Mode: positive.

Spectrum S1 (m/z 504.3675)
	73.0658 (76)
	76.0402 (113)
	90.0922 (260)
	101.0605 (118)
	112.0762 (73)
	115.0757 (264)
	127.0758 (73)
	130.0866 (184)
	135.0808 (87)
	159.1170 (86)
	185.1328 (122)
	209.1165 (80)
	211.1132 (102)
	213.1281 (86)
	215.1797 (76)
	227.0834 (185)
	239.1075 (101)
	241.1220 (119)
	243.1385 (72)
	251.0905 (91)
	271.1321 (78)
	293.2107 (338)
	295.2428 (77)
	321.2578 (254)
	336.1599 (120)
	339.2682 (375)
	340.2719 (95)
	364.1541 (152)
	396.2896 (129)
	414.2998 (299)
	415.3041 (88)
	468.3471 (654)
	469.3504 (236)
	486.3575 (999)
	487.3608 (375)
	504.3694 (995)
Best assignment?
Composition C30H50NO5+; not identified further. Class: Steroids and steroid derivatives. (p = 1.00). Retention 634 s.
Annotated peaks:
- 504.3694: C30H50NO5+ precursor
- 486.3575: C30H48NO4+ (H2O lost)
- 468.3471: C30H46NO3+ (2 H2O lost)
- 414.2998: C26H40NO3+ (C4H10O2 lost)
- 396.2896: C23H40O5+•
- 339.2682: C24H35O+
- 295.2428: C22H31+
- 293.2107: C18H29O3+
- 243.1385: C16H19O2+
- 241.1220: C16H17O2+
- 239.1075: C16H15O2+
- 215.1797: C16H23+
- 213.1281: C15H17O+
- 211.1132: C15H15O+
- 185.1328: C14H17+
- 159.1170: C12H15+
- 130.0866: C6H12NO2+
- 127.0758: C7H11O2+
- 115.0757: C6H11O2+
- 112.0762: C6H10NO+
- 101.0605: C5H9O2+
- 90.0922: C4H12NO+
- 76.0402: C2H6NO2+
- 73.0658: C4H9O+

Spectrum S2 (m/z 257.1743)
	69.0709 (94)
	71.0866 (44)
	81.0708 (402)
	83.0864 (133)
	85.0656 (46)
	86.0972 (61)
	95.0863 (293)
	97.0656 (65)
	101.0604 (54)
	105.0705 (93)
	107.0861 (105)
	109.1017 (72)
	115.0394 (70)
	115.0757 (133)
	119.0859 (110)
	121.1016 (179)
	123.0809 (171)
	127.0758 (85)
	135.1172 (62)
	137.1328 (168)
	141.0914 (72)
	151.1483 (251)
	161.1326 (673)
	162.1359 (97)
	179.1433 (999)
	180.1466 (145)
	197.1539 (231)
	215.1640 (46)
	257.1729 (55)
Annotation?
C14H25O4+; most likely C14H24O4 as [M+H]+. No structure assigned. (p = 0.89). Retention 633 s.
Annotated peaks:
- 257.1729: C14H25O4+ precursor
- 215.1640: C12H23O3+ (C2H2O lost)
- 197.1539: C12H21O2+ (C2H4O2 lost)
- 179.1433: C12H19O+ (C2H6O3 lost)
- 161.1326: C12H17+ (C2H8O4 lost)
- 151.1483: C11H19+
- 141.0914: C8H13O2+
- 137.1328: C10H17+
- 135.1172: C10H15+
- 127.0758: C7H11O2+
- 123.0809: C8H11O+
- 121.1016: C9H13+
- 119.0859: C9H11+
- 115.0757: C6H11O2+
- 115.0394: C5H7O3+
- 109.1017: C8H13+
- 107.0861: C8H11+
- 105.0705: C8H9+
- 101.0604: C5H9O2+
- 97.0656: C6H9O+
- 95.0863: C7H11+
- 85.0656: C5H9O+
- 83.0864: C6H11+
- 81.0708: C6H9+
- 71.0866: C5H11+
- 69.0709: C5H9+

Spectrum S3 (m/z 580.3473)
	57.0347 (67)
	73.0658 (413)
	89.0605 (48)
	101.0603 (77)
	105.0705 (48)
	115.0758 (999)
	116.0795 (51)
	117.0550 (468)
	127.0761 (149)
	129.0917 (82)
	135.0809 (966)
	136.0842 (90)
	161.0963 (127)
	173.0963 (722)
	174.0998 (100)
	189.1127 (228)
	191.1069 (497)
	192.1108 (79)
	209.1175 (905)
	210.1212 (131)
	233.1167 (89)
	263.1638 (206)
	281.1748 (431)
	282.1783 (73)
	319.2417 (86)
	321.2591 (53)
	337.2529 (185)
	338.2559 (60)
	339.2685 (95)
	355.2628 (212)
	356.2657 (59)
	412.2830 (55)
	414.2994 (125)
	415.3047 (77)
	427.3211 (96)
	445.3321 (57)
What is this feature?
C31H50NO9+; most likely C31H46O9 as [M+NH4]+. No structure assigned. Class: Benzene and substituted derivatives. (p = 0.99). Retention 643 s.
Annotated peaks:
- 445.3321: C28H45O4+
- 427.3211: C28H43O3+
- 415.3047: C23H43O6+
- 355.2628: C24H35O2+
- 339.2685: C24H35O+
- 337.2529: C24H33O+
- 321.2591: C24H33+
- 281.1748: C16H25O4+
- 263.1638: C16H23O3+
- 233.1167: C14H17O3+
- 209.1175: C12H17O3+
- 191.1069: C12H15O2+
- 189.1127: C9H17O4+
- 173.0963: C12H13O+
- 161.0963: C11H13O+
- 129.0917: C7H13O2+
- 127.0761: C7H11O2+
- 117.0550: C5H9O3+
- 115.0758: C6H11O2+
- 105.0705: C8H9+
- 101.0603: C5H9O2+
- 73.0658: C4H9O+
- 57.0347: C3H5O+

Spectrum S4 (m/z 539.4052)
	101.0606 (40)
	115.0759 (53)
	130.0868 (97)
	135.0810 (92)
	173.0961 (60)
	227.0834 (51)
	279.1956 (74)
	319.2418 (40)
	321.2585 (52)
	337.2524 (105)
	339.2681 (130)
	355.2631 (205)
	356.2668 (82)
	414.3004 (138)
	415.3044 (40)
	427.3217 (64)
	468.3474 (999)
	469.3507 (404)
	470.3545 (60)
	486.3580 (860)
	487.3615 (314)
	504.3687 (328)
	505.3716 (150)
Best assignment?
C30H55N2O6+; most likely C30H51NO6 as [M+NH4]+. No structure assigned. Class: Steroids and steroid derivatives. (p = 0.97). Retention 636 s.
Annotated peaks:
- 504.3687: C30H50NO5+ (H2O + NH3 lost)
- 486.3580: C30H48NO4+ (2 H2O + NH3 lost)
- 468.3474: C30H46NO3+ (H9NO3 lost)
- 427.3217: C28H43O3+
- 279.1956: C17H27O3+
- 227.0834: C13H11N2O2+
- 173.0961: C12H13O+
- 130.0868: C6H12NO2+
- 115.0759: C6H11O2+
- 101.0606: C5H9O2+

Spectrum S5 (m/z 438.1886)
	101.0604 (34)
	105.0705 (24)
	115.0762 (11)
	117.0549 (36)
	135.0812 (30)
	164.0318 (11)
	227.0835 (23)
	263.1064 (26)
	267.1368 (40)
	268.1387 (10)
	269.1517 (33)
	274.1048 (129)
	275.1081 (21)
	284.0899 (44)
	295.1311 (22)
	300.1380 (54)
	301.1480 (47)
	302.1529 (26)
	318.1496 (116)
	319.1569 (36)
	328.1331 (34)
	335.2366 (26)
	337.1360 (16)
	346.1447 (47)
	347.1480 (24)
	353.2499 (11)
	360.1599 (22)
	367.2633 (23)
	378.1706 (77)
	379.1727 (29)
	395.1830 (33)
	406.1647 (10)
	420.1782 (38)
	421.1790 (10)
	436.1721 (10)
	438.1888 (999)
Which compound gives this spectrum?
C23H29NNaO6+; most likely C23H29NO6 as [M+Na]+. No structure assigned. (p = 0.96). Retention 636 s.
Possible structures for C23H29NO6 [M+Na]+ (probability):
- CC=C(C=C(C)C=C(C)C=CC=C(C)C(=O)C1C(=O)NC2(O)CCOC12)C(=O)OC, p=36%
- something else, p=64%
Annotated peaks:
- 438.1888: C23H29NNaO6+ precursor
- 420.1782: C23H27NNaO5+ (H2O lost)
- 406.1647: C22H25NNaO5+ (CH4O lost)
- 395.1830: C22H28NaO5+ (HNCO lost)
- 347.1480: C17H24NaO6+ (C6H5N lost)
- 346.1447: C22H20NO3+ (CH9NaO3 lost)
- 318.1496: C21H20NO2+
- 302.1529: C19H21NNaO+
- 301.1480: C21H19NO+•
- 295.1311: C17H20NaO3+
- 284.0899: C14H15NNaO4+
- 274.1048: C13H17NNaO4+
- 269.1517: C16H22NaO2+
- 267.1368: C16H20NaO2+
- 164.0318: C6H7NNaO3+
- 117.0549: C5H9O3+
- 115.0762: C6H11O2+
- 105.0705: C8H9+
- 101.0604: C5H9O2+

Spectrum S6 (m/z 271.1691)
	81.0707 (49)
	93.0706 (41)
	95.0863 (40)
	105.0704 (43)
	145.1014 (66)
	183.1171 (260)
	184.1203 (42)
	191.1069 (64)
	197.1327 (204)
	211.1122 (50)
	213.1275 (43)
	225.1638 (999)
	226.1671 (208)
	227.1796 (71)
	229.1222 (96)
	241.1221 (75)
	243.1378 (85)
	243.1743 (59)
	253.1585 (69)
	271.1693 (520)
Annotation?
Composition C18H23O2+; not identified further. (p = 0.99). Retention 632 s.
Annotated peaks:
- 271.1693: C18H23O2+ precursor
- 253.1585: C18H21O+ (H2O lost)
- 243.1743: C17H23O+ (CO lost)
- 243.1378: C16H19O2+ (C2H4 lost)
- 241.1221: C16H17O2+ (C2H6 lost)
- 229.1222: C15H17O2+ (C3H6 lost)
- 227.1796: C17H23+ (CO2 lost)
- 225.1638: C17H21+ (CH2O2 lost)
- 213.1275: C15H17O+ (C3H6O lost)
- 211.1122: C15H15O+ (C3H8O lost)
- 197.1327: C15H17+ (C3H6O2 lost)
- 191.1069: C12H15O2+ (C6H8 lost)
- 183.1171: C14H15+ (C4H8O2 lost)
- 145.1014: C11H13+
- 105.0704: C8H9+
- 95.0863: C7H11+
- 93.0706: C7H9+
- 81.0707: C6H9+

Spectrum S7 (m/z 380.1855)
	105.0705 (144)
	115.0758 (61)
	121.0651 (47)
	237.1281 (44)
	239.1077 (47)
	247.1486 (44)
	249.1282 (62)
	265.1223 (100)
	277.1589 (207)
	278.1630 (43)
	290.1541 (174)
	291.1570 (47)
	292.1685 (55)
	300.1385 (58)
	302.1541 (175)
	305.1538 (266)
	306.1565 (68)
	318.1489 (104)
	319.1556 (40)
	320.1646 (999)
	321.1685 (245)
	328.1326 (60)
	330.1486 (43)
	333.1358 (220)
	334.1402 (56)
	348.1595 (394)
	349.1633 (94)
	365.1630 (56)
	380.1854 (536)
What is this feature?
Tentative composition C23H26NO4+. (p = 0.82). Retention 632 s.
Annotated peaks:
- 380.1854: C23H26NO4+ precursor
- 348.1595: C22H22NO3+ (CH4O lost)
- 333.1358: C21H19NO3+•
- 330.1486: C22H20NO2+ (CH6O2 lost)
- 328.1326: C22H18NO2+ (CH8O2 lost)
- 320.1646: C21H22NO2+ (C2H4O2 lost)
- 318.1489: C21H20NO2+ (C2H6O2 lost)
- 305.1538: C21H21O2+ (C2H5NO2 lost)
- 302.1541: C21H20NO+ (C2H6O3 lost)
- 300.1385: C21H18NO+ (C2H8O3 lost)
- 290.1541: C20H20NO+ (C3H6O3 lost)
- 277.1589: C20H21O+
- 265.1223: C18H17O2+
- 249.1282: C18H17O+
- 247.1486: C19H19+
- 239.1077: C16H15O2+
- 237.1281: C17H17O+
- 115.0758: C6H11O2+
- 105.0705: C8H9+

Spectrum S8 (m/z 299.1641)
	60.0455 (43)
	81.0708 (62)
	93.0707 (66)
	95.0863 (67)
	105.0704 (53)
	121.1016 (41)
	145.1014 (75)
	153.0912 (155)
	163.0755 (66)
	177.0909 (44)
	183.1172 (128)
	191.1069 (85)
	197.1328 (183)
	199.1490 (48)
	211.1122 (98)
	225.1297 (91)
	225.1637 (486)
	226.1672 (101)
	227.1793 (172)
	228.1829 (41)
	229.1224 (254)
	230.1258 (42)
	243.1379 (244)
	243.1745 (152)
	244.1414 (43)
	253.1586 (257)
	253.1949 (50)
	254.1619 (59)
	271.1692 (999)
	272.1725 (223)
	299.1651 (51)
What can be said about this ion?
Composition C19H23O3+; not identified further. (p = 1.00). Retention 639 s.
Annotated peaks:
- 299.1651: C19H23O3+ precursor
- 271.1692: C18H23O2+ (CO lost)
- 253.1586: C18H21O+ (CH2O2 lost)
- 243.1745: C17H23O+ (C2O2 lost)
- 243.1379: C16H19O2+ (C3H4O lost)
- 229.1224: C15H17O2+ (C4H6O lost)
- 227.1793: C17H23+ (C2O3 lost)
- 225.1637: C17H21+ (C2H2O3 lost)
- 211.1122: C15H15O+ (C4H8O2 lost)
- 199.1490: C15H19+
- 197.1328: C15H17+
- 191.1069: C12H15O2+
- 183.1172: C14H15+
- 177.0909: C11H13O2+
- 163.0755: C10H11O2+
- 153.0912: C9H13O2+
- 145.1014: C11H13+
- 121.1016: C9H13+
- 105.0704: C8H9+
- 95.0863: C7H11+
- 93.0707: C7H9+
- 81.0708: C6H9+

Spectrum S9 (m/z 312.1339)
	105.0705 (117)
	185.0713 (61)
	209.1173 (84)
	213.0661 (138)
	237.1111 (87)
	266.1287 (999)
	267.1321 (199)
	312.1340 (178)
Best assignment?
C17H18N3O3+; most likely C17H17N3O3 as [M+H]+. No structure assigned. (p = 0.92). Retention 637 s.
Possible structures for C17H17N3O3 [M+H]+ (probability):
- CC(C)C(NC(=O)c1cc2c(cn1)[nH]c1ccccc12)C(=O)O, p=31%
- CC(C)C(NC(=O)c1nccc2c1[nH]c1ccccc12)C(=O)O (in silico), p=9%
- something else, p=60%
Annotated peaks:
- 312.1340: C17H18N3O3+ precursor
- 266.1287: C16H16N3O+ (CH2O2 lost)
- 213.0661: C12H9N2O2+ (C5H9NO lost)
- 185.0713: C11H9N2O+
- 105.0705: C8H9+

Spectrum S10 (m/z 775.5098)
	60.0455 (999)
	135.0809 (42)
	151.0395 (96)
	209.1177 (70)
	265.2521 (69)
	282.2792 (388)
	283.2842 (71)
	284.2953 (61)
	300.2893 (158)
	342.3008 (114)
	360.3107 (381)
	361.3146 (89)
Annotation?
Unknown. Retention 636 s.

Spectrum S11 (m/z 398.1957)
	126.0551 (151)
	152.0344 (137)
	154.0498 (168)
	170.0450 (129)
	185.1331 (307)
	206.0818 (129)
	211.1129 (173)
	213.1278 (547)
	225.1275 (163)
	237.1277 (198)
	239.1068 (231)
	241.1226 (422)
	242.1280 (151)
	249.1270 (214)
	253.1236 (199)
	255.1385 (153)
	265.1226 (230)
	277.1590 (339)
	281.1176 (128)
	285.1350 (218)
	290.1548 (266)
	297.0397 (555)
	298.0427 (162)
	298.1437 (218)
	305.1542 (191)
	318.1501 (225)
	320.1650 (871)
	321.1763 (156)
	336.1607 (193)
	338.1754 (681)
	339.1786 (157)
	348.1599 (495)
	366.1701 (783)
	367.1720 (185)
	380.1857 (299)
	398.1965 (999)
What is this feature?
Composition C23H28NO5+; not identified further. (p = 0.99). Retention 634 s.
Annotated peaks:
- 398.1965: C23H28NO5+ precursor
- 380.1857: C23H26NO4+ (H2O lost)
- 366.1701: C22H24NO4+ (CH4O lost)
- 348.1599: C22H22NO3+ (CH6O2 lost)
- 338.1754: C21H24NO3+ (C2H4O2 lost)
- 336.1607: C21H22NO3+ (C2H6O2 lost)
- 320.1650: C21H22NO2+ (C2H6O3 lost)
- 318.1501: C21H20NO2+ (C2H8O3 lost)
- 305.1542: C21H21O2+ (C2H7NO3 lost)
- 298.1437: C18H20NO3+
- 290.1548: C20H20NO+
- 281.1176: C18H17O3+
- 277.1590: C20H21O+
- 265.1226: C18H17O2+
- 255.1385: C17H19O2+
- 253.1236: C17H17O2+
- 249.1270: C18H17O+
- 241.1226: C16H17O2+
- 239.1068: C16H15O2+
- 237.1277: C17H17O+
- 225.1275: C16H17O+
- 213.1278: C15H17O+
- 211.1129: C15H15O+
- 206.0818: C11H12NO3+
- 185.1331: C14H17+
- 170.0450: C7H8NO4+
- 154.0498: C7H8NO3+
- 152.0344: C7H6NO3+
- 126.0551: C6H8NO2+

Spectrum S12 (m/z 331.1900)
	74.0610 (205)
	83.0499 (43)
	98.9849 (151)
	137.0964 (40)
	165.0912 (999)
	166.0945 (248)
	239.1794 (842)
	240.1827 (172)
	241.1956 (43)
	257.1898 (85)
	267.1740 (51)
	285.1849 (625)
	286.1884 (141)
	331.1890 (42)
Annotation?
C20H27O4+; most likely C20H26O4 as [M+H]+. No structure assigned. (p = 0.76). Retention 638 s.
Annotated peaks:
- 331.1890: C20H27O4+ precursor
- 285.1849: C19H25O2+ (CH2O2 lost)
- 267.1740: C19H23O+ (CH2O2 + H2O lost)
- 257.1898: C18H25O+ (C2H2O3 lost)
- 241.1956: C18H25+ (C2H2O4 lost)
- 239.1794: C18H23+ (C2H4O4 lost)
- 165.0912: C10H13O2+
- 137.0964: C9H13O+
- 83.0499: C5H7O+

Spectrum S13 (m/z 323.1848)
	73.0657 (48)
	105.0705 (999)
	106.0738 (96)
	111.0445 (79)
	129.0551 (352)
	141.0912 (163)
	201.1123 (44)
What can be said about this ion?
C18H27O5+; most likely C18H26O5 as [M+H]+. No structure assigned. (p = 0.98). Retention 634 s.
Annotated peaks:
- 201.1123: C10H17O4+
- 141.0912: C8H13O2+
- 129.0551: C6H9O3+
- 111.0445: C6H7O2+
- 105.0705: C8H9+
- 73.0657: C4H9O+

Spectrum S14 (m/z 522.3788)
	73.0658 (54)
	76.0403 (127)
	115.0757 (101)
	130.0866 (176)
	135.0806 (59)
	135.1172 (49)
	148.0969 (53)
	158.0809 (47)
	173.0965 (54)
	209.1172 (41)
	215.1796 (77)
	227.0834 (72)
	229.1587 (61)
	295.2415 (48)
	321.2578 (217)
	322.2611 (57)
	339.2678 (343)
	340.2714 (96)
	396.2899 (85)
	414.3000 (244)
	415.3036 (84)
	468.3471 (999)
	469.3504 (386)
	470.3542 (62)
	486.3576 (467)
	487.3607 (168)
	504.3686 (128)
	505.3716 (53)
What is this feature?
C30H52NO6+; most likely C30H51NO6 as [M+H]+. No structure assigned. Class: Steroids and steroid derivatives. (p = 0.99). Retention 634 s.
Annotated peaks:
- 504.3686: C30H50NO5+ (H2O lost)
- 486.3576: C30H48NO4+ (2 H2O lost)
- 468.3471: C30H46NO3+ (3 H2O lost)
- 229.1587: C16H21O+
- 215.1796: C16H23+
- 209.1172: C12H17O3+
- 173.0965: C12H13O+
- 158.0809: C7H12NO3+
- 148.0969: C6H14NO3+
- 135.1172: C10H15+
- 130.0866: C6H12NO2+
- 115.0757: C6H11O2+
- 76.0403: C2H6NO2+
- 73.0658: C4H9O+

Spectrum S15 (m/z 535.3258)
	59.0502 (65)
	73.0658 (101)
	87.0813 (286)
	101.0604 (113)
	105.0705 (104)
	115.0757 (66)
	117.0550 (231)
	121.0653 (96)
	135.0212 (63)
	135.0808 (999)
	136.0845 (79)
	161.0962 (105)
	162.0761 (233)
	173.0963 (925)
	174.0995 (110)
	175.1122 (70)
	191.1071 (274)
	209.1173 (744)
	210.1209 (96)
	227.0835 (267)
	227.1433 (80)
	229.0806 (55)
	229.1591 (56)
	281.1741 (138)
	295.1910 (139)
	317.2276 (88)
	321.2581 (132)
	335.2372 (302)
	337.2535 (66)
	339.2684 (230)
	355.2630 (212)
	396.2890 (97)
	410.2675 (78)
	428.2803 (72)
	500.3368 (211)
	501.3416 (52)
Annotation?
C30H47O8+; most likely C30H46O8 as [M+H]+. No structure assigned. Class: Benzene and substituted derivatives. (p = 0.95). Retention 632 s.
Annotated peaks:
- 355.2630: C24H35O2+
- 339.2684: C24H35O+
- 337.2535: C24H33O+
- 321.2581: C24H33+
- 295.1910: C17H27O4+
- 281.1741: C16H25O4+
- 229.1591: C16H21O+
- 227.1433: C16H19O+
- 209.1173: C12H17O3+
- 191.1071: C12H15O2+
- 175.1122: C12H15O+
- 173.0963: C12H13O+
- 161.0962: C11H13O+
- 117.0550: C5H9O3+
- 115.0757: C6H11O2+
- 105.0705: C8H9+
- 101.0604: C5H9O2+
- 87.0813: C5H11O+
- 73.0658: C4H9O+
- 59.0502: C3H7O+

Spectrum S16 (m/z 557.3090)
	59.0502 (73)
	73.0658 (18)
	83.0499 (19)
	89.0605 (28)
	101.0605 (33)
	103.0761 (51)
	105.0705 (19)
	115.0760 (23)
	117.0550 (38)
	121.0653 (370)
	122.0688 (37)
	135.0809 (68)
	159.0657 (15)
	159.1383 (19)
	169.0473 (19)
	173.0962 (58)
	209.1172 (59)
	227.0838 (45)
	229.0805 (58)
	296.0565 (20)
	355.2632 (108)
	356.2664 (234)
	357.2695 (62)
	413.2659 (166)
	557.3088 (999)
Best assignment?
C30H46NaO8+; most likely C30H46O8 as [M+Na]+. No structure assigned. Class: Benzene and substituted derivatives. Another ion of the same compound would help confirm this. (p = 0.91). Retention 631 s.
Annotated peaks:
- 557.3088: C30H46NaO8+ precursor
- 413.2659: C24H38NaO4+
- 209.1172: C12H17O3+
- 173.0962: C12H13O+
- 169.0473: C6H10NaO4+
- 159.1383: C9H19O2+
- 159.0657: C7H11O4+
- 117.0550: C5H9O3+
- 115.0760: C6H11O2+
- 105.0705: C8H9+
- 103.0761: C5H11O2+
- 101.0605: C5H9O2+
- 83.0499: C5H7O+
- 73.0658: C4H9O+
- 59.0502: C3H7O+

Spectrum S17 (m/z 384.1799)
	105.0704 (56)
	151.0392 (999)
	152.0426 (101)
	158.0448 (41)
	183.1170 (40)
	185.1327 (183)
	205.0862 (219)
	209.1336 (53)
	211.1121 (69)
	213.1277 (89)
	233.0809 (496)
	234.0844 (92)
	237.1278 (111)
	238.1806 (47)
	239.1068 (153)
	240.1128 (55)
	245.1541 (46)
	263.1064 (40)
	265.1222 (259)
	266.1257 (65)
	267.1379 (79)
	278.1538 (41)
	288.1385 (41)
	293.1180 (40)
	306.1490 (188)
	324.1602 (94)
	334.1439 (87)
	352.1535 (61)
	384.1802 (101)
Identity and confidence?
Composition C22H26NO5+; not identified further. Possibly formed in the source. (p = 0.97). Retention 643 s.
Annotated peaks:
- 384.1802: C22H26NO5+ precursor
- 334.1439: C21H20NO3+ (CH6O2 lost)
- 324.1602: C20H22NO3+ (C2H4O2 lost)
- 306.1490: C20H20NO2+ (C2H6O3 lost)
- 293.1180: C19H17O3+ (C3H9NO2 lost)
- 288.1385: C20H18NO+ (C2H8O4 lost)
- 278.1538: C19H20NO+
- 267.1379: C18H19O2+
- 265.1222: C18H17O2+
- 263.1064: C18H15O2+
- 245.1541: C16H21O2+
- 239.1068: C16H15O2+
- 237.1278: C17H17O+
- 233.0809: C13H13O4+
- 213.1277: C15H17O+
- 211.1121: C15H15O+
- 209.1336: C16H17+
- 205.0862: C12H13O3+
- 185.1327: C14H17+
- 183.1170: C14H15+
- 158.0448: C6H8NO4+
- 151.0392: C8H7O3+
- 105.0704: C8H9+

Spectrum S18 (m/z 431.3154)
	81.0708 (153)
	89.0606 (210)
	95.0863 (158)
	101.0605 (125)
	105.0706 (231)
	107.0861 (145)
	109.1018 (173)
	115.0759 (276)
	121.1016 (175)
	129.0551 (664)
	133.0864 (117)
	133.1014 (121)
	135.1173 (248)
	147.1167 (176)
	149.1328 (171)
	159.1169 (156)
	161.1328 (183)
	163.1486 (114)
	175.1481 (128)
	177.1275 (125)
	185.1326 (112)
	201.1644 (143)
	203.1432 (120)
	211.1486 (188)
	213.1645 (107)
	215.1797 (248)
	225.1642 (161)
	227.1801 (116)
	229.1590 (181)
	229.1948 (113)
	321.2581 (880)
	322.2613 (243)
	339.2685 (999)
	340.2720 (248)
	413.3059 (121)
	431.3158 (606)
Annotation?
Composition C27H43O4+; not identified further. Class: Steroids and steroid derivatives. (p = 0.99). Retention 629 s.
Annotated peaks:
- 431.3158: C27H43O4+ precursor
- 413.3059: C27H41O3+ (H2O lost)
- 339.2685: C24H35O+ (C3H8O3 lost)
- 321.2581: C24H33+
- 229.1948: C17H25+
- 229.1590: C16H21O+
- 227.1801: C17H23+
- 225.1642: C17H21+
- 215.1797: C16H23+
- 213.1645: C16H21+
- 211.1486: C16H19+
- 203.1432: C14H19O+
- 201.1644: C15H21+
- 185.1326: C14H17+
- 177.1275: C12H17O+
- 175.1481: C13H19+
- 163.1486: C12H19+
- 161.1328: C12H17+
- 159.1169: C12H15+
- 149.1328: C11H17+
- 147.1167: C11H15+
- 135.1173: C10H15+
- 133.1014: C10H13+
- 129.0551: C6H9O3+
- 121.1016: C9H13+
- 115.0759: C6H11O2+
- 109.1018: C8H13+
- 107.0861: C8H11+
- 105.0706: C8H9+
- 101.0605: C5H9O2+
- 95.0863: C7H11+
- 81.0708: C6H9+

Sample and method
Species: Fusarium fujikuroi
Instrument: Q Exactive
Treatment: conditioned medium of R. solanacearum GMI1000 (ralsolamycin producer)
Material: culture extract
Medium: low-nitrogen ICI medium (6 mM NH4NO3)
Project: Fusarium
MassIVE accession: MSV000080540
